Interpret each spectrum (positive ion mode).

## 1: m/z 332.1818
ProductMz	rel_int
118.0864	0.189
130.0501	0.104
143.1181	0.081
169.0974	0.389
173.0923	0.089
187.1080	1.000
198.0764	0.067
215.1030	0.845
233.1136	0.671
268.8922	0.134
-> Likely formula C14H25N3O6 ([M+H]+, ion C14H26N3O6+). Elutes at 1.2 min.
Peak assignments: 118.0864: C5H12NO2+; 130.0501: C5H8NO3+; 143.1181: C7H15N2O+ loss of C7H11NO5; 169.0974: C8H13N2O2+ loss of C6H13NO4; 173.0923: C7H13N2O3+ loss of C7H13NO3; 187.1080: C8H15N2O3+ loss of C6H11NO3; 198.0764: C9H12NO4+ loss of C5H14N2O2; 215.1030: C9H15N2O4+ loss of C5H11NO2; 233.1136: C9H17N2O5+ loss of C5H9NO

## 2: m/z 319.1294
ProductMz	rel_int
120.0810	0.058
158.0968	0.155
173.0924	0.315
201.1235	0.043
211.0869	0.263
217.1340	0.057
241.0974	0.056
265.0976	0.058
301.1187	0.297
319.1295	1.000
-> Ion formula probably C16H19N2O5+. Elutes at 1.5 min.
Peak assignments: 120.0810: C8H10N+ loss of C8H9NO5; 158.0968: C11H12N+ loss of C5H7NO5; 173.0924: C7H13N2O3+ loss of C9H6O2; 211.0869: C13H11N2O+ loss of C3H8O4; 217.1340: C13H17N2O+ loss of C3H2O4; 241.0974: C14H13N2O2+ loss of C2H6O3; 265.0976: C16H13N2O2+ loss of 3 H2O; 301.1187: C16H17N2O4+ loss of H2O; 319.1295: precursor

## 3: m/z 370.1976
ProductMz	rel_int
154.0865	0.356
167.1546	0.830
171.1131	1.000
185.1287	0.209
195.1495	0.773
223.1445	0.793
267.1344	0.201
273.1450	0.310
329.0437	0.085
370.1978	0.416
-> Likely formula C17H27N3O6 ([M+H]+, ion C17H28N3O6+). Elutes at 1.4 min.
Peak assignments: 154.0865: C8H12NO2+; 167.1546: C10H19N2+; 171.1131: C8H15N2O2+ loss of C9H13NO4; 185.1287: C9H17N2O2+ loss of C8H11NO4; 195.1495: C11H19N2O+ loss of C6H9NO5; 223.1445: C12H19N2O2+ loss of C5H9NO4; 267.1344: C13H19N2O4+ loss of C4H9NO2; 273.1450: C12H21N2O5+ loss of C5H7NO; 370.1978: precursor

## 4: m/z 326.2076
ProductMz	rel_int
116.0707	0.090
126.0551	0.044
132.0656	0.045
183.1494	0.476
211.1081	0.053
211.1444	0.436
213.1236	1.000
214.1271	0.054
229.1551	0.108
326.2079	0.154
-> Likely formula C16H27N3O4 ([M+H]+, ion C16H28N3O4+). Class: Polypeptides. Elutes at 1.3 min.
Peak assignments: 116.0707: C5H10NO2+; 126.0551: C6H8NO2+; 132.0656: C5H10NO3+ loss of C11H18N2O; 183.1494: C10H19N2O+ loss of C6H9NO3; 211.1081: C10H15N2O3+ loss of C6H13NO; 211.1444: C11H19N2O2+ loss of C5H9NO2; 213.1236: C10H17N2O3+ loss of C6H11NO; 229.1551: C11H21N2O3+ loss of C5H7NO; 326.2079: precursor
Possible structures for C16H27N3O4 [M+H]+ (probability): Ile-Pro-Pro, CCC(C)C(N)C(=O)N1CCCC1C(=O)N1CCCC1C(=O)O, p=47%; Leu-Pro-Pro, CC(C)CC(N)C(=O)N1CCCC1C(=O)N1CCCC1C(=O)O, p=32%; not listed, p=21%

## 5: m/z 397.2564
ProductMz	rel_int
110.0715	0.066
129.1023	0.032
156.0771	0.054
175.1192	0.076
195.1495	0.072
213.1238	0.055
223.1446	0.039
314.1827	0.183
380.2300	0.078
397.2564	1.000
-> Likely formula C18H32N6O4 ([M+H]+, ion C18H33N6O4+). Elutes at 0.6 min.
Peak assignments: 110.0715: C5H8N3+; 129.1023: C6H13N2O+; 156.0771: C6H10N3O2+; 175.1192: C6H15N4O2+; 195.1495: C11H19N2O+; 213.1238: C10H17N2O3+ loss of C8H16N4O; 223.1446: C12H19N2O2+ loss of C6H14N4O2; 314.1827: C13H24N5O4+ loss of C5H9N; 380.2300: C18H30N5O4+ loss of NH3; 397.2564: precursor

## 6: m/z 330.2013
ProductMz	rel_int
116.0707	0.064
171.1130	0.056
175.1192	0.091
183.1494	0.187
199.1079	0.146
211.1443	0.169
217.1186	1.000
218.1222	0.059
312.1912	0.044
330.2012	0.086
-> Likely formula C15H27N3O5 ([M+H]+, ion C15H28N3O5+). Class: Carboxylic acids and derivatives. Elutes at 1.0 min.
Peak assignments: 116.0707: C5H10NO2+; 171.1130: C8H15N2O2+ loss of C7H13NO3; 183.1494: C10H19N2O+ loss of C5H9NO4; 199.1079: C9H15N2O3+ loss of C6H13NO2; 211.1443: C11H19N2O2+ loss of C4H9NO3; 217.1186: C9H17N2O4+ loss of C6H11NO; 312.1912: C15H26N3O4+ loss of H2O; 330.2012: precursor
Possible structures for C15H27N3O5 [M+H]+ (probability): Ile-Pro-Thr, CCC(C)C(N)C(=O)N1CCCC1C(=O)NC(C(=O)O)C(C)O, p=24%; Leu-Pro-Thr, CC(C)CC(N)C(=O)N1CCCC1C(=O)NC(C(=O)O)C(C)O, p=8%; not listed, p=68%

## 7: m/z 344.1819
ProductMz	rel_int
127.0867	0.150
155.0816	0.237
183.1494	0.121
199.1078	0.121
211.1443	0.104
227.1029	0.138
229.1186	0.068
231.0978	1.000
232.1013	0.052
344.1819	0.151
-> Likely formula C15H25N3O6 ([M+H]+, ion C15H26N3O6+). Elutes at 0.8 min.
Peak assignments: 127.0867: C6H11N2O+; 155.0816: C7H11N2O2+ loss of C8H15NO4; 183.1494: C10H19N2O+ loss of C5H7NO5; 199.1078: C9H15N2O3+ loss of C6H11NO3; 211.1443: C11H19N2O2+ loss of C4H7NO4; 227.1029: C10H15N2O4+ loss of C5H11NO2; 229.1186: C10H17N2O4+ loss of C5H9NO2; 231.0978: C9H15N2O5+ loss of C6H11NO; 344.1819: precursor

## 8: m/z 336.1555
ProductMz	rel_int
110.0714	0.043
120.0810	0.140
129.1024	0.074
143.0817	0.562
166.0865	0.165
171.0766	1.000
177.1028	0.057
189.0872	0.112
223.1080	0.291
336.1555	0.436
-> Likely formula C16H21N3O5 ([M+H]+, ion C16H22N3O5+). Class: Carboxylic acids and derivatives. Elutes at 1.5 min.
Peak assignments: 110.0714: C5H8N3+; 120.0810: C8H10N+; 129.1024: C6H13N2O+; 143.0817: C6H11N2O2+ loss of C10H11NO3; 166.0865: C9H12NO2+ loss of C7H10N2O3; 171.0766: C7H11N2O3+ loss of C9H11NO2; 177.1028: C10H13N2O+ loss of C6H9NO4; 189.0872: C7H13N2O4+ loss of C9H9NO; 223.1080: C11H15N2O3+ loss of C5H7NO2; 336.1555: precursor
Possible structures for C16H21N3O5 [M+H]+ (probability): O=C(CNC(=O)C1CC(O)CN1)NC(Cc1ccccc1)C(=O)O (in silico), p=19%; not listed, p=81%

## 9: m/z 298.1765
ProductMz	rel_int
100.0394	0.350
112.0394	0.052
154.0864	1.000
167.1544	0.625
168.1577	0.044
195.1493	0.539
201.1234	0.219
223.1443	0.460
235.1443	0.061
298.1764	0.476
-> Ion formula probably C14H24N3O4+. Elutes at 1.5 min.
Peak assignments: 100.0394: C4H6NO2+ loss of C10H18N2O2; 112.0394: C5H6NO2+ loss of C9H18N2O2; 154.0864: C8H12NO2+ loss of C6H12N2O2; 167.1544: C10H19N2+ loss of C4H5NO4; 195.1493: C11H19N2O+ loss of C3H5NO3; 223.1443: C12H19N2O2+ loss of C2H5NO2; 235.1443: C13H19N2O2+ loss of CH5NO2; 298.1764: precursor

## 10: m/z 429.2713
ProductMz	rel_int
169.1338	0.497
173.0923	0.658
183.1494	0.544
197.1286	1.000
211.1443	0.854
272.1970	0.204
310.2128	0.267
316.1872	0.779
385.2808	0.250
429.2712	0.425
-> Ion formula C20H37N4O6+; adduct and structure open. Elutes at 1.6 min.
Peak assignments: 169.1338: C9H17N2O+; 173.0923: C7H13N2O3+; 183.1494: C10H19N2O+; 197.1286: C10H17N2O2+; 211.1443: C11H19N2O2+; 272.1970: C13H26N3O3+ loss of C7H11NO3; 310.2128: C16H28N3O3+ loss of C4H9NO3; 316.1872: C14H26N3O5+ loss of C6H11NO; 385.2808: C19H37N4O4+ loss of CO2; 429.2712: precursor

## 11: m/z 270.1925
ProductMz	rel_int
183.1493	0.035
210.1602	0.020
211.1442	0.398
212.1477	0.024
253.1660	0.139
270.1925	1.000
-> Likely formula C12H23N5O2 ([M+H]+, ion C12H24N5O2+). Class: Carboxylic acids and derivatives. Elutes at 0.8 min.
Peak assignments: 183.1493: C10H19N2O+ loss of C2H5N3O; 210.1602: C11H20N3O+ loss of CH4N2O; 211.1442: C11H19N2O2+ loss of CH5N3; 253.1660: C12H21N4O2+ loss of NH3; 270.1925: precursor
Possible structures for C12H23N5O2 [M+H]+ (probability): cyclo(L-Leu-Arg), CC(C)CC1NC(=O)C(CCCNC(=N)N)NC1=O, p=43%; CCC(C)C1NC(=O)C(CCCNC(=N)N)NC1=O (in silico), p=4%; not listed, p=53%

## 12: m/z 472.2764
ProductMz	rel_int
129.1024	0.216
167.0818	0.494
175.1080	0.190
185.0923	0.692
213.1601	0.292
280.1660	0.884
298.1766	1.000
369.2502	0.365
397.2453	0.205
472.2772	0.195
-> Likely formula C21H37N5O7 ([M+H]+, ion C21H38N5O7+). Elutes at 1.7 min.
Peak assignments: 129.1024: C6H13N2O+; 167.0818: C8H11N2O2+; 175.1080: C7H15N2O3+; 185.0923: C8H13N2O3+; 213.1601: C11H21N2O2+; 280.1660: C14H22N3O3+ loss of C7H16N2O4; 298.1766: C14H24N3O4+ loss of C7H14N2O3; 369.2502: C18H33N4O4+ loss of C3H5NO3; 397.2453: C19H33N4O5+ loss of C2H5NO2; 472.2772: precursor

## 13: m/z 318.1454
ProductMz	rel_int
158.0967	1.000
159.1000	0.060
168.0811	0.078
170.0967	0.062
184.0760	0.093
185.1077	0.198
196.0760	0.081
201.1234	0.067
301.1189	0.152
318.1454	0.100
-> Likely formula C16H19N3O4 ([M+H]+, ion C16H20N3O4+). Class: Harmala alkaloids. Elutes at 1.3 min.
Peak assignments: 158.0967: C11H12N+ loss of C5H8N2O4; 168.0811: C12H10N+ loss of C4H10N2O4; 170.0967: C12H12N+ loss of C4H8N2O4; 184.0760: C12H10NO+ loss of C4H10N2O3; 185.1077: C12H13N2+ loss of C4H7NO4; 196.0760: C13H10NO+ loss of C3H10N2O3; 301.1189: C16H17N2O4+ loss of NH3; 318.1454: precursor
Possible structures for C16H19N3O4 [M+H]+ (probability): CC1NC(C(=O)NC(CO)C(=O)O)Cc2c1[nH]c1ccccc21 (in silico), p=14%; not listed, p=86%

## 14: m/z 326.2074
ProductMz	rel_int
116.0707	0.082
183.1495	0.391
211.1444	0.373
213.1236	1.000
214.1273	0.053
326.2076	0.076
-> Likely formula C16H27N3O4 ([M+H]+, ion C16H28N3O4+). Class: Polypeptides. Elutes at 0.7 min.
Peak assignments: 116.0707: C5H10NO2+; 183.1495: C10H19N2O+ loss of C6H9NO3; 211.1444: C11H19N2O2+ loss of C5H9NO2; 213.1236: C10H17N2O3+ loss of C6H11NO; 326.2076: precursor
Possible structures for C16H27N3O4 [M+H]+ (probability): Ile-Pro-Pro, CCC(C)C(N)C(=O)N1CCCC1C(=O)N1CCCC1C(=O)O, p=47%; Leu-Pro-Pro, CC(C)CC(N)C(=O)N1CCCC1C(=O)N1CCCC1C(=O)O, p=32%; not listed, p=21%

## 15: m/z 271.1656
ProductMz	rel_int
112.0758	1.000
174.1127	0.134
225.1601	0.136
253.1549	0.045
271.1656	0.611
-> Ion formula C13H23N2O4+; adduct and structure open. Class: Carboxylic acids and derivatives. Elutes at 1.5 min.
Peak assignments: 112.0758: C6H10NO+ loss of C7H13NO3; 174.1127: C8H16NO3+ loss of C5H7NO; 225.1601: C12H21N2O2+ loss of CH2O2; 253.1549: C13H21N2O3+ loss of H2O; 271.1656: precursor

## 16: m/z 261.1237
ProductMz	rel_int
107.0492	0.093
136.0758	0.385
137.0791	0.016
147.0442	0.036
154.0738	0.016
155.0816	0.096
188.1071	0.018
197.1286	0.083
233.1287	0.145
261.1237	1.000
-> C14H16N2O3, [M+H]+: cyclo(tyrosyl-prolyl) or an isomer (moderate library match). O=C1C(Cc2ccc(O)cc2)N=C(O)C2CCCN12. Compound class: Carboxylic acids and derivatives. Elutes at 1.5 min.
Peak assignments: 107.0492: C7H7O+ loss of C7H10N2O2; 136.0758: C8H10NO+ loss of C6H7NO2; 147.0442: C9H7O2+ loss of C5H10N2O; 155.0816: C7H11N2O2+ loss of C7H6O; 188.1071: C12H14NO+ loss of C2H3NO2; 233.1287: C13H17N2O2+ loss of CO; 261.1237: precursor

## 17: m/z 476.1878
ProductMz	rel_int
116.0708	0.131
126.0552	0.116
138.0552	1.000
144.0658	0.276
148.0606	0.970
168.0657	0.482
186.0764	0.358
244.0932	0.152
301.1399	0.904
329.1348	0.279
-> Tentative: (anNAM)-Ae (C19H29N3O11, [M+H]+), CC(=O)NC1C2OCC(O2)C(O)C1OC(C)C(=O)NC(C)C(=O)NC(CCC(=O)O)C(=O)O, or a close isomer. Class: Organic acids and derivatives > Carboxylic acids and derivatives. Elutes at 1.3 min.
Peak assignments: 116.0708: C5H10NO2+; 126.0552: C6H8NO2+; 138.0552: C7H8NO2+; 144.0658: C6H10NO3+; 148.0606: C5H10NO4+; 168.0657: C8H10NO3+; 186.0764: C8H12NO4+; 301.1399: C13H21N2O6+ loss of C6H9NO5; 329.1348: C14H21N2O7+ loss of C5H9NO4

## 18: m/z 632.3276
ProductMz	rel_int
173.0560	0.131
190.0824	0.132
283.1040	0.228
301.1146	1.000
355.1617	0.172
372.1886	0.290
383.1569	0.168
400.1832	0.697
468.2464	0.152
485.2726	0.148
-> Likely formula C26H45N7O11 ([M+H]+, ion C26H46N7O11+). Elutes at 1.6 min.
Peak assignments: 173.0560: C6H9N2O4+; 190.0824: C6H12N3O4+; 283.1040: C11H15N4O5+; 301.1146: C11H17N4O6+; 355.1617: C15H23N4O6+; 372.1886: C15H26N5O6+; 383.1569: C16H23N4O7+; 400.1832: C16H26N5O7+; 468.2464: C21H34N5O7+ loss of C5H12N2O4; 485.2726: C21H37N6O7+ loss of C5H9NO4

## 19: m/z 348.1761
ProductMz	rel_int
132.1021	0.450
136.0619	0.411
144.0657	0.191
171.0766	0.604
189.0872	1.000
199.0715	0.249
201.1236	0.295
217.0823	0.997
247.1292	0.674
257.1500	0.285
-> Likely formula C14H25N3O7 ([M+H]+, ion C14H26N3O7+). Elutes at 1.0 min.
Peak assignments: 132.1021: C6H14NO2+; 144.0657: C6H10NO3+; 171.0766: C7H11N2O3+ loss of C7H15NO4; 189.0872: C7H13N2O4+ loss of C7H13NO3; 199.0715: C8H11N2O4+ loss of C6H15NO3; 217.0823: C8H13N2O5+ loss of C6H13NO2; 247.1292: C10H19N2O5+ loss of C4H7NO2; 257.1500: C12H21N2O4+ loss of C2H5NO3

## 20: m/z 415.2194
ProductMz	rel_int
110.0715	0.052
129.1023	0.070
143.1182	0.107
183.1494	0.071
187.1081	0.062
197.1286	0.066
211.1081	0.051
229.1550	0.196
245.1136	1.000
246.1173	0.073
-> Likely formula C18H30N4O7 ([M+H]+, ion C18H31N4O7+). Class: Polypeptides. Elutes at 1.6 min.
Peak assignments: 110.0715: C5H8N3+; 129.1023: C6H13N2O+; 143.1182: C7H15N2O+; 183.1494: C10H19N2O+; 187.1081: C8H15N2O3+; 197.1286: C10H17N2O2+; 211.1081: C10H15N2O3+; 229.1550: C11H21N2O3+ loss of C7H10N2O4; 245.1136: C10H17N2O5+ loss of C8H14N2O2

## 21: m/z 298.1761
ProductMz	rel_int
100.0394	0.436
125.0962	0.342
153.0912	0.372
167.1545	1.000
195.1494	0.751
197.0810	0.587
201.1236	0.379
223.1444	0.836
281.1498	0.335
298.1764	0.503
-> Ion C14H24N3O4+; neutral C14H23N3O4, RDBE 5; structure open. Elutes at 0.9 min.
Peak assignments: 100.0394: C4H6NO2+ loss of C10H18N2O2; 125.0962: C8H13O+ loss of C6H11N3O3; 153.0912: C9H13O2+ loss of C5H11N3O2; 167.1545: C10H19N2+ loss of C4H5NO4; 195.1494: C11H19N2O+ loss of C3H5NO3; 197.0810: C10H13O4+ loss of C4H11N3; 223.1444: C12H19N2O2+ loss of C2H5NO2; 281.1498: C14H21N2O4+ loss of NH3; 298.1764: precursor

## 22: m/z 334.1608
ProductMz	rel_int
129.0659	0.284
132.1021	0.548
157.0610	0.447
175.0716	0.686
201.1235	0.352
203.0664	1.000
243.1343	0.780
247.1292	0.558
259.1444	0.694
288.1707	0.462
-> Likely formula C13H23N3O7 ([M+H]+, ion C13H24N3O7+). Elutes at 0.8 min.
Peak assignments: 129.0659: C5H9N2O2+; 132.1021: C6H14NO2+; 157.0610: C6H9N2O3+ loss of C7H15NO4; 175.0716: C6H11N2O4+ loss of C7H13NO3; 203.0664: C7H11N2O5+ loss of C6H13NO2; 243.1343: C11H19N2O4+ loss of C2H5NO3; 247.1292: C10H19N2O5+ loss of C3H5NO2

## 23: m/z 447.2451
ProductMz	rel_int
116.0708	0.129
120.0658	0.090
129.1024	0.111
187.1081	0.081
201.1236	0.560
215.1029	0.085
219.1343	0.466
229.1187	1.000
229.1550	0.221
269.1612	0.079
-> Likely formula C19H34N4O8 ([M+H]+, ion C19H35N4O8+). Elutes at 0.7 min.
Peak assignments: 116.0708: C5H10NO2+; 120.0658: C4H10NO3+; 129.1024: C6H13N2O+; 187.1081: C8H15N2O3+; 215.1029: C9H15N2O4+; 219.1343: C9H19N2O4+; 229.1187: C10H17N2O4+; 229.1550: C11H21N2O3+; 269.1612: C12H21N4O3+ loss of C7H14O5

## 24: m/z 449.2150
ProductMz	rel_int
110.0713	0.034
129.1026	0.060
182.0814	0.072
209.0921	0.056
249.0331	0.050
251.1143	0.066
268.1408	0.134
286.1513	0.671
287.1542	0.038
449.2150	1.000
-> Likely formula C20H28N6O6 ([M+H]+, ion C20H29N6O6+). Elutes at 0.9 min.
Peak assignments: 110.0713: C5H8N3+; 129.1026: C6H13N2O+; 182.0814: C9H12NO3+; 209.0921: C10H13N2O3+; 251.1143: C11H15N4O3+ loss of C9H14N2O3; 268.1408: C11H18N5O3+ loss of C9H11NO3; 286.1513: C11H20N5O4+ loss of C9H9NO2; 449.2150: precursor

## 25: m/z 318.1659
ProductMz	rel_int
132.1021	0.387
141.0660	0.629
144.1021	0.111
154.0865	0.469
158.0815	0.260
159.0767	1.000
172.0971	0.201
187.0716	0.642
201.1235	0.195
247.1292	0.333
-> Likely formula C13H23N3O6 ([M+H]+, ion C13H24N3O6+). Elutes at 0.9 min.
Peak assignments: 132.1021: C6H14NO2+ loss of C7H10N2O4; 141.0660: C6H9N2O2+ loss of C7H15NO4; 144.1021: C7H14NO2+ loss of C6H10N2O4; 154.0865: C8H12NO2+ loss of C5H12N2O4; 158.0815: C7H12NO3+ loss of C6H12N2O3; 159.0767: C6H11N2O3+ loss of C7H13NO3; 172.0971: C8H14NO3+ loss of C5H10N2O3; 187.0716: C7H11N2O4+ loss of C6H13NO2; 247.1292: C10H19N2O5+ loss of C3H5NO

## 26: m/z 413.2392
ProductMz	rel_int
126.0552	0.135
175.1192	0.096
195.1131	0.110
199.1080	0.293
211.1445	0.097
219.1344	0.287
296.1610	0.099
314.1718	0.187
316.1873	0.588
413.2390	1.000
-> Likely formula C19H32N4O6 ([M+H]+, ion C19H33N4O6+). Elutes at 1.4 min.
Peak assignments: 126.0552: C6H8NO2+; 175.1192: C6H15N4O2+; 195.1131: C10H15N2O2+; 199.1080: C9H15N2O3+; 211.1445: C11H19N2O2+; 219.1344: C9H19N2O4+ loss of C10H14N2O2; 296.1610: C14H22N3O4+ loss of C5H11NO2; 314.1718: C14H24N3O5+ loss of C5H9NO; 316.1873: C14H26N3O5+ loss of C5H7NO; 413.2390: precursor
Possible structures for C19H32N4O6 [M+H]+ (probability): CC(C)C(NC(=O)C(NC(=O)C1CCCN1C(=O)C1CCCN1)C(C)O)C(=O)O (in silico), p=20%; not listed, p=80%

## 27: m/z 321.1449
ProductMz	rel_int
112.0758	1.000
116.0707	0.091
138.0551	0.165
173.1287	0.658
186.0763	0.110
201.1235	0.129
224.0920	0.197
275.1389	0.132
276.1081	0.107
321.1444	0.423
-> Likely formula C16H20N2O5 ([M+H]+, ion C16H21N2O5+). Elutes at 0.6 min.
Peak assignments: 112.0758: C6H10NO+; 116.0707: C5H10NO2+; 138.0551: C7H8NO2+ loss of C9H13NO3; 173.1287: C8H17N2O2+ loss of C8H4O3; 186.0763: C8H12NO4+ loss of C8H9NO; 224.0920: C11H14NO4+ loss of C5H7NO; 275.1389: C15H19N2O3+ loss of CH2O2; 321.1444: precursor

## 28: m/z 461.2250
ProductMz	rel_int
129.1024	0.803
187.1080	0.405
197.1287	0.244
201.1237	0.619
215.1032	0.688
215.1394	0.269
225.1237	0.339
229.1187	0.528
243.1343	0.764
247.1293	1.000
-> Likely formula C19H32N4O9 ([M+H]+, ion C19H33N4O9+). Elutes at 1.5 min.
Peak assignments: 129.1024: C6H13N2O+; 187.1080: C8H15N2O3+; 197.1287: C10H17N2O2+; 215.1032: C9H15N2O4+; 215.1394: C10H19N2O3+; 225.1237: C11H17N2O3+; 229.1187: C10H17N2O4+; 243.1343: C11H19N2O4+; 247.1293: C10H19N2O5+

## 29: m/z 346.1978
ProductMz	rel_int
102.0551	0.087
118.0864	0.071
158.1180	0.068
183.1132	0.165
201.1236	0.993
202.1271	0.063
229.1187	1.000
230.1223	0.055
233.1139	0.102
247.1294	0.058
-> Likely formula C15H27N3O6 ([M+H]+, ion C15H28N3O6+). Elutes at 1.4 min.
Peak assignments: 102.0551: C4H8NO2+; 118.0864: C5H12NO2+; 158.1180: C8H16NO2+ loss of C7H12N2O4; 183.1132: C9H15N2O2+ loss of C6H13NO4; 229.1187: C10H17N2O4+ loss of C5H11NO2; 233.1139: C9H17N2O5+ loss of C6H11NO; 247.1294: C10H19N2O5+ loss of C5H9NO
Possible structures for C15H27N3O6 [M+H]+ (probability): Val-Glu-Val, CC(C)C(N)C(=O)NC(CCC(=O)O)C(=O)NC(C(=O)O)C(C)C, p=10%; Glu-Val-Val, CC(C)C(NC(=O)C(NC(=O)C(N)CCC(=O)O)C(C)C)C(=O)O, p=4%; not listed, p=86%

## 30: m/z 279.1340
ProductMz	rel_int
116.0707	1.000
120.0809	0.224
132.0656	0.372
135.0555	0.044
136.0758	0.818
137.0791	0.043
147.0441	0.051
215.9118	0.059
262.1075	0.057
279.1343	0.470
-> Ion formula C14H19N2O4+; adduct and structure open. Class: Carboxylic acids and derivatives. Elutes at 0.8 min.
Peak assignments: 116.0707: C5H10NO2+ loss of C9H9NO2; 120.0809: C8H10N+ loss of C6H9NO4; 132.0656: C5H10NO3+ loss of C9H9NO; 135.0555: C7H7N2O+ loss of C7H12O3; 136.0758: C8H10NO+ loss of C6H9NO3; 147.0441: C9H7O2+ loss of C5H12N2O2; 262.1075: C14H16NO4+ loss of NH3; 279.1343: precursor

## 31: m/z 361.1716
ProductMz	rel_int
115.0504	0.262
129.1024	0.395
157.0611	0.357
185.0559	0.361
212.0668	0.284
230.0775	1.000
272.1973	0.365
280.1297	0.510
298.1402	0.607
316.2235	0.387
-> Likely formula C14H24N4O7 ([M+H]+, ion C14H25N4O7+). Elutes at 0.7 min.
Peak assignments: 115.0504: C4H7N2O2+; 129.1024: C6H13N2O+; 157.0611: C6H9N2O3+; 185.0559: C7H9N2O4+ loss of C7H16N2O3; 212.0668: C8H10N3O4+ loss of C6H15NO3; 230.0775: C8H12N3O5+ loss of C6H13NO2; 280.1297: C13H18N3O4+ loss of CH7NO3; 298.1402: C13H20N3O5+ loss of CH5NO2

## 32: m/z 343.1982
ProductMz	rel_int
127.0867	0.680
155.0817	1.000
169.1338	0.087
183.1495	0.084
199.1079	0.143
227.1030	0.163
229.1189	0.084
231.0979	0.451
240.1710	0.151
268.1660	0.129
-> Likely formula C15H26N4O5 ([M+H]+, ion C15H27N4O5+). Class: Polypeptides. Elutes at 0.9 min.
Peak assignments: 127.0867: C6H11N2O+; 155.0817: C7H11N2O2+ loss of C8H16N2O3; 169.1338: C9H17N2O+ loss of C6H10N2O4; 183.1495: C10H19N2O+ loss of C5H8N2O4; 199.1079: C9H15N2O3+ loss of C6H12N2O2; 227.1030: C10H15N2O4+ loss of C5H12N2O; 229.1189: C10H17N2O4+ loss of C5H10N2O; 231.0979: C9H15N2O5+ loss of C6H12N2; 240.1710: C12H22N3O2+ loss of C3H5NO3; 268.1660: C13H22N3O3+ loss of C2H5NO2

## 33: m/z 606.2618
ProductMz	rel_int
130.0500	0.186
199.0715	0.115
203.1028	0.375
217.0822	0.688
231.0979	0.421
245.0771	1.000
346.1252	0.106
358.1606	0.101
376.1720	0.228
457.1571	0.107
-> Likely formula C24H39N5O13 ([M+H]+, ion C24H40N5O13+). Elutes at 1.6 min.
Peak assignments: 130.0500: C5H8NO3+; 199.0715: C8H11N2O4+; 203.1028: C8H15N2O4+; 217.0822: C8H13N2O5+; 231.0979: C9H15N2O5+; 245.0771: C9H13N2O6+; 346.1252: C13H20N3O8+; 358.1606: C15H24N3O7+; 376.1720: C15H26N3O8+; 457.1571: C18H25N4O10+ loss of C6H15NO3

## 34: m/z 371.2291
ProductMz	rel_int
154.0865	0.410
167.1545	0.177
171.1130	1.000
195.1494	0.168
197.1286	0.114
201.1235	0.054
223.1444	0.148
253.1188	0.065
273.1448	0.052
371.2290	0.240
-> Likely formula C17H30N4O5 ([M+H]+, ion C17H31N4O5+). Class: Macrolactams. Elutes at 1.4 min.
Peak assignments: 154.0865: C8H12NO2+; 167.1545: C10H19N2+; 171.1130: C8H15N2O2+; 195.1494: C11H19N2O+ loss of C6H12N2O4; 197.1286: C10H17N2O2+ loss of C7H14N2O3; 223.1444: C12H19N2O2+ loss of C5H12N2O3; 253.1188: C12H17N2O4+ loss of C5H14N2O; 273.1448: C12H21N2O5+ loss of C5H10N2; 371.2290: precursor
Possible structures for C17H30N4O5 [M+H]+ (probability): O=C1CCC(=O)NCCCCNC(=O)CCC(=O)N(O)CCCCCN1 (in silico), p=16%; not listed, p=84%

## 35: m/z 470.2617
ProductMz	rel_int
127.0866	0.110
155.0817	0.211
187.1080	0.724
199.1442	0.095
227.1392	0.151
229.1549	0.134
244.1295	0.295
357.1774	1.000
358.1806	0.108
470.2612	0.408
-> Likely formula C21H35N5O7 ([M+H]+, ion C21H36N5O7+). Elutes at 1.2 min.
Peak assignments: 127.0866: C6H11N2O+; 155.0817: C7H11N2O2+; 187.1080: C8H15N2O3+; 199.1442: C10H19N2O2+; 227.1392: C11H19N2O3+; 229.1549: C11H21N2O3+; 244.1295: C10H18N3O4+; 357.1774: C15H25N4O6+ loss of C6H11NO; 470.2612: precursor

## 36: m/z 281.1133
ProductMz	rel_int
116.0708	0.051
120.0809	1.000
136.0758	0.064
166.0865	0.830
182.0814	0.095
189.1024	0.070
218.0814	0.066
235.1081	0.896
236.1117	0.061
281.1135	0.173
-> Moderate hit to Asp-Phe, NC(CC(=O)O)C(O)=NC(Cc1ccccc1)C(=O)O; C13H16N2O5 as [M+H]+. The formula is firmer than the structure. Elutes at 1.2 min.
Peak assignments: 120.0809: C8H10N+ loss of C5H7NO5; 166.0865: C9H12NO2+ loss of C4H5NO3; 189.1024: C11H13N2O+ loss of C2H4O4; 218.0814: C12H12NO3+ loss of CH5NO2; 235.1081: C12H15N2O3+ loss of CH2O2; 281.1135: precursor

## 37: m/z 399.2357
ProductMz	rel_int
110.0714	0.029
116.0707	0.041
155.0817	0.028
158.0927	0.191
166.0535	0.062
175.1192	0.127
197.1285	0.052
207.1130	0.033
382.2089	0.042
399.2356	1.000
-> Likely formula C17H30N6O5 ([M+H]+, ion C17H31N6O5+). Elutes at 0.7 min.
Peak assignments: 110.0714: C5H8N3+; 116.0707: C5H10NO2+; 155.0817: C7H11N2O2+; 158.0927: C6H12N3O2+; 166.0535: C11H6N2+•; 175.1192: C6H15N4O2+; 197.1285: C10H17N2O2+; 207.1130: C11H15N2O2+ loss of C6H16N4O3; 382.2089: C17H28N5O5+ loss of NH3; 399.2356: precursor

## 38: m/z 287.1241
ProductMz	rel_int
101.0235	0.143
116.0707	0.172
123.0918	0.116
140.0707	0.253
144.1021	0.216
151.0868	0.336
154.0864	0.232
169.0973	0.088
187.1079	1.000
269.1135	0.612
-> Ion formula C12H19N2O6+; adduct and structure open. Elutes at 1.6 min.
Peak assignments: 101.0235: C4H5O3+ loss of C8H14N2O3; 116.0707: C5H10NO2+ loss of C7H9NO4; 123.0918: C7H11N2+ loss of C5H8O6; 140.0707: C7H10NO2+ loss of C5H9NO4; 144.1021: C7H14NO2+ loss of C5H5NO4; 151.0868: C8H11N2O+ loss of C4H8O5; 154.0864: C8H12NO2+ loss of C4H7NO4; 169.0973: C8H13N2O2+ loss of C4H6O4; 187.1079: C8H15N2O3+ loss of C4H4O3; 269.1135: C12H17N2O5+ loss of H2O

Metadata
Sample origin: Streptomyces sp. CF124
Mass spectrometer: Q Exactive
Strain: Streptomyces sp. CF124
Method: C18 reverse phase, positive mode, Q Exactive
Extract: methanol-water (1:1)
Material: culture supernatant
Medium: R2A
Study: Populus trees 153 microbial isolates
